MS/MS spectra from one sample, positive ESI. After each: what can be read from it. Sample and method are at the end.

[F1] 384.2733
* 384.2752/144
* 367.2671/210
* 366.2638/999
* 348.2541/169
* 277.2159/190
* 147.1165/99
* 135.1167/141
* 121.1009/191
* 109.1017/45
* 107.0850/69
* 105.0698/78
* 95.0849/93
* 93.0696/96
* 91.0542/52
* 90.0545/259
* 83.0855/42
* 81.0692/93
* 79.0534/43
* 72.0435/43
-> Peaks explained: 366.2638 C21H36NO4+, 277.2159 C18H29O2+, 121.1009 C9H13+, 90.0545 C3H8NO2+. Likely formula C21H37NO5 ([M+H]+, ion C21H38NO5+). tR 618 s.

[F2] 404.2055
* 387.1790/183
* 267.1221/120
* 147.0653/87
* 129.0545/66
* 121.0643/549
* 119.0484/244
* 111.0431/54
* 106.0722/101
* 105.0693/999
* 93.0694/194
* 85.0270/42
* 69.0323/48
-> Main product ions: 121.0643 C8H9O+, 105.0693 C8H9+. The ion is C22H30NO6+. tR 547 s.

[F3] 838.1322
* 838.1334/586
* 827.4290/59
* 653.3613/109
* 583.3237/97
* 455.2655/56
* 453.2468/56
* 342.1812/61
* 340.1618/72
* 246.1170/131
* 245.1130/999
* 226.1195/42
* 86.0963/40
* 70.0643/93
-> No annotation. tR 462 s.

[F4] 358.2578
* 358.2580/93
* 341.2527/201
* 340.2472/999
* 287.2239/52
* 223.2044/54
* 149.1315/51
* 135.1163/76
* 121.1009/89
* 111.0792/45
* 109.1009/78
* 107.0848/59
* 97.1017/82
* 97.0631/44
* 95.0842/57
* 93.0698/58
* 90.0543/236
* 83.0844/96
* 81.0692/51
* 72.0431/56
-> Assigned ions: 340.2472 C19H34NO4+, 121.1009 C9H13+, 90.0543 C3H8NO2+, 83.0844 C6H11+. Likely formula C19H35NO5 ([M+H]+, ion C19H36NO5+). tR 581 s.
Possible structures for C19H35NO5 [M+H]+ (probability): O=C(O)CCCCCCCCCCCCCCC(=O)NCCC(=O)O (in silico): 0.17; other: 0.83

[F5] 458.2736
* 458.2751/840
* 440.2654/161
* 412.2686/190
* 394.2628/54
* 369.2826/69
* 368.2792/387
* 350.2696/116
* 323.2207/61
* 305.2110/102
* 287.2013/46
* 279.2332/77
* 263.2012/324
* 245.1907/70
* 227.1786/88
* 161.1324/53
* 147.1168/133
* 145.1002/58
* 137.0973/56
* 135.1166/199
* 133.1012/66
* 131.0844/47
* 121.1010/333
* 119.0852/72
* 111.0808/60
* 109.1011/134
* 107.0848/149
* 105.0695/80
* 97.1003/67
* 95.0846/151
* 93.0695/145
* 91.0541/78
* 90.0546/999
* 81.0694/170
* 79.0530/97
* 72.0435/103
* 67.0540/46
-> Assigned ions: 368.2792 C21H38NO4+, 90.0546 C3H8NO2+. Likely formula C23H39NO8 ([M+H]+, ion C23H40NO8+). tR 540 s.

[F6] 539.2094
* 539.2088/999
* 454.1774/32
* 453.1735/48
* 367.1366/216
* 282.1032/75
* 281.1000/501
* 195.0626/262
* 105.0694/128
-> The ion is C24H36NaO12+. tR 618 s.

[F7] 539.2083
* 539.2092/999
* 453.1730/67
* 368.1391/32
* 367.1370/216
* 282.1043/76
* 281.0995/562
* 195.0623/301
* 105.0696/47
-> Peaks explained: 281.0995 C12H18NaO6+, 195.0623 C8H12NaO4+. The ion is C24H36NaO12+. tR 619 s.

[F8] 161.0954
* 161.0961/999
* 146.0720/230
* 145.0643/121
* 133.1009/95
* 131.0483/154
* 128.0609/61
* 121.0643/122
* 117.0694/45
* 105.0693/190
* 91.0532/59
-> Fragments: 145.0643 C10H9O+, 131.0483 C9H7O+, 121.0643 C8H9O+, 105.0693 C8H9+. The ion is C11H13O+. tR 543 s.
Possible structures (probability): 2,8-dimethyl-3,4-dihydro-2H-chromen-4-ol, Cc1cccc2c1OC(C)CC2O as [M+H-H2O]+: 0.04; 2,6-dimethyl-2H-chromene, Cc1ccc2c(c1)C=CC(C)O2 as [M+H]+: 0.03; 2,7-dimethyl-2H-chromene, Cc1ccc2c(c1)OC(C)C=C2 as [M+H]+: 0.03; Cc1ccc2c(c1)C(O)C(C)CO2 as [M+H-H2O]+ (in silico): 0.03; other: 0.87

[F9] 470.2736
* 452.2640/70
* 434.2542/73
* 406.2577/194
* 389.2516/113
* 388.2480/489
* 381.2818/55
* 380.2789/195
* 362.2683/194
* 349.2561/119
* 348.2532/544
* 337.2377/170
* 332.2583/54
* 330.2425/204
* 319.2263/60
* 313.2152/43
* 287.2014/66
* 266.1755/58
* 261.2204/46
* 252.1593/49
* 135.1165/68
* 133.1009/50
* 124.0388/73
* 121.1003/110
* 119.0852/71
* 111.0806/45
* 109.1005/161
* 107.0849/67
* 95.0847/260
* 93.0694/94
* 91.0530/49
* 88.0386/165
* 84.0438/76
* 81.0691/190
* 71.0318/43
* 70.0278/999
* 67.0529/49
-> Fragment formulas: 348.2532 C21H34NO3+, 70.0278 C3H4NO+. Best ion formula, uncertain: C24H40NO8+. tR 598 s.

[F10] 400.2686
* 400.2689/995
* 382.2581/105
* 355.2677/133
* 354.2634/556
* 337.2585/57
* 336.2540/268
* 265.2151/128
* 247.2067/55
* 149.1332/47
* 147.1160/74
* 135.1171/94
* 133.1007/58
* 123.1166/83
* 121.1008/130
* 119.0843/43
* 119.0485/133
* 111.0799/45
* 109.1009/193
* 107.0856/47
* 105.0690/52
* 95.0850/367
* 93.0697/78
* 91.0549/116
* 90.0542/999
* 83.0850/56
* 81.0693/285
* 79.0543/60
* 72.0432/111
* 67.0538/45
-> Peaks explained: 354.2634 C20H36NO4+, 119.0485 C8H7O+, 109.1009 C8H13+, 95.0850 C7H11+, 90.0542 C3H8NO2+, 81.0693 C6H9+. Likely formula C21H37NO6 ([M+H]+, ion C21H38NO6+). tR 550 s.

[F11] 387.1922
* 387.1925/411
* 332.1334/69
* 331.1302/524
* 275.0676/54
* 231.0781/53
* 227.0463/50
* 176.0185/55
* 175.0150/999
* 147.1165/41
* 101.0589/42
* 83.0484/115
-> Not annotated. tR 597 s.

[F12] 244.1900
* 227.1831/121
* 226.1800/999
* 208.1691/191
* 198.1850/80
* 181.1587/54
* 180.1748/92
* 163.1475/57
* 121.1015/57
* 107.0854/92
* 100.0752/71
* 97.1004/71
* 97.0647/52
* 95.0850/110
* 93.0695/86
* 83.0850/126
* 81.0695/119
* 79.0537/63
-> Fragment formulas: 226.1800 C13H24NO2+, 208.1691 C13H22NO+, 83.0850 C6H11+, 81.0695 C6H9+. Likely formula C13H25NO3 ([M+H]+, ion C13H26NO3+). tR 464 s.
Possible structures for C13H25NO3 [M+H]+ (probability): 13-amino-13-oxotridecanoic acid, NC(=O)CCCCCCCCCCCC(=O)O (in silico): 0.21; other: 0.79

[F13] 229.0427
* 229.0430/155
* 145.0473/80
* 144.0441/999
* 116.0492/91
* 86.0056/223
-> Peaks explained: 144.0441 C9H6NO+, 86.0056 C3H4NS+. Likely formula C12H8N2OS ([M+H]+, ion C12H9N2OS+). Likely class: Indoles and derivatives. tR 477 s.
Possible structures for C12H8N2OS [M+H]+ (probability): Indothiazinone, O=C(c1nccs1)c1c[nH]c2ccccc12: 0.30; O=C(c1cncs1)c1c[nH]c2ccccc12 (in silico): 0.06; other: 0.64

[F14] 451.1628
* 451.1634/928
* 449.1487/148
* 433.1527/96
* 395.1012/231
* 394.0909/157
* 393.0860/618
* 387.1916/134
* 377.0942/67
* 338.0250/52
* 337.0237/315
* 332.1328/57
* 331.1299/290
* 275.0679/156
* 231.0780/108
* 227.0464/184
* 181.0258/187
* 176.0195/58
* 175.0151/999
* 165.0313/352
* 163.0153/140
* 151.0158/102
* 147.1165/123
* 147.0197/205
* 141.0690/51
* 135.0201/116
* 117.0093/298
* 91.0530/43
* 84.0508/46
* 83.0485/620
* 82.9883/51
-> Assigned ions: 393.0860 C14H11F2N8O4+, 117.0093 C3H2FN2O2+, 83.0485 C5H7O+. Formula only (level 4): C18H20F2N8O4, [M+H]+. tR 528 s.

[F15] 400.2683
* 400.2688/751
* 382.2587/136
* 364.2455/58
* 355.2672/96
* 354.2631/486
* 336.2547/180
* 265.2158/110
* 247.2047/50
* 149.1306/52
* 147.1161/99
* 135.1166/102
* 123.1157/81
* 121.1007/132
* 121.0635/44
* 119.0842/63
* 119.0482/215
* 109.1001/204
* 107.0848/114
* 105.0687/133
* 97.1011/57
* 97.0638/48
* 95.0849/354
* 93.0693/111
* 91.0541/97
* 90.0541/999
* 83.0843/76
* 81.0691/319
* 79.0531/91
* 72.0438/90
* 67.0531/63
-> Fragments: 354.2631 C20H36NO4+, 119.0482 C8H7O+, 109.1001 C8H13+, 95.0849 C7H11+, 90.0541 C3H8NO2+, 81.0691 C6H9+. Likely formula C21H37NO6 ([M+H]+, ion C21H38NO6+). tR 549 s.

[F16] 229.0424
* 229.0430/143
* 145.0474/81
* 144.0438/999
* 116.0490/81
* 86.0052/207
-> Fragment formulas: 144.0438 C9H6NO+, 116.0490 C8H6N+, 86.0052 C3H4NS+. Likely formula C12H8N2OS ([M+H]+, ion C12H9N2OS+). tR 478 s.
Possible structures for C12H8N2OS [M+H]+ (probability): Indothiazinone, O=C(c1nccs1)c1c[nH]c2ccccc12: 0.30; O=C(c1cncs1)c1c[nH]c2ccccc12 (in silico): 0.06; other: 0.64

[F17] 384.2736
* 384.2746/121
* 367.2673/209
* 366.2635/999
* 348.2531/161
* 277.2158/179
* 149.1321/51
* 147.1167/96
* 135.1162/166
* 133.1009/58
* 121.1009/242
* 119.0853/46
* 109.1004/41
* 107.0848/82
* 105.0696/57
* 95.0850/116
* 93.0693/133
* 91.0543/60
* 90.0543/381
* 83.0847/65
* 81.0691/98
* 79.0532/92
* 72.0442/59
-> Fragment formulas: 366.2635 C21H36NO4+, 121.1009 C9H13+, 90.0543 C3H8NO2+. Likely formula C21H37NO5 ([M+H]+, ion C21H38NO5+). tR 619 s.

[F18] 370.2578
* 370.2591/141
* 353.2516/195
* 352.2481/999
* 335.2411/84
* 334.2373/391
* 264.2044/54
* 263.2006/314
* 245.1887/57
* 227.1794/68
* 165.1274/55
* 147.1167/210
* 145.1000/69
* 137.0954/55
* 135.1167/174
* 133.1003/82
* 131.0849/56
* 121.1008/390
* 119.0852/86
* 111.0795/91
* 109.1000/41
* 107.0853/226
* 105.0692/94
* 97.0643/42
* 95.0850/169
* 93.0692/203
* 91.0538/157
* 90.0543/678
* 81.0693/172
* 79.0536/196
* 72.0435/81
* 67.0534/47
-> The ion is C20H36NO5+. tR 589 s.

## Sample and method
Species: Burkholderia cenocepacia
MS platform: impact II
Strain: J2315
Method: positive mode, impact II
Medium: M9 minimal medium
Genotype: wild type
Extract: C18 SPE
Data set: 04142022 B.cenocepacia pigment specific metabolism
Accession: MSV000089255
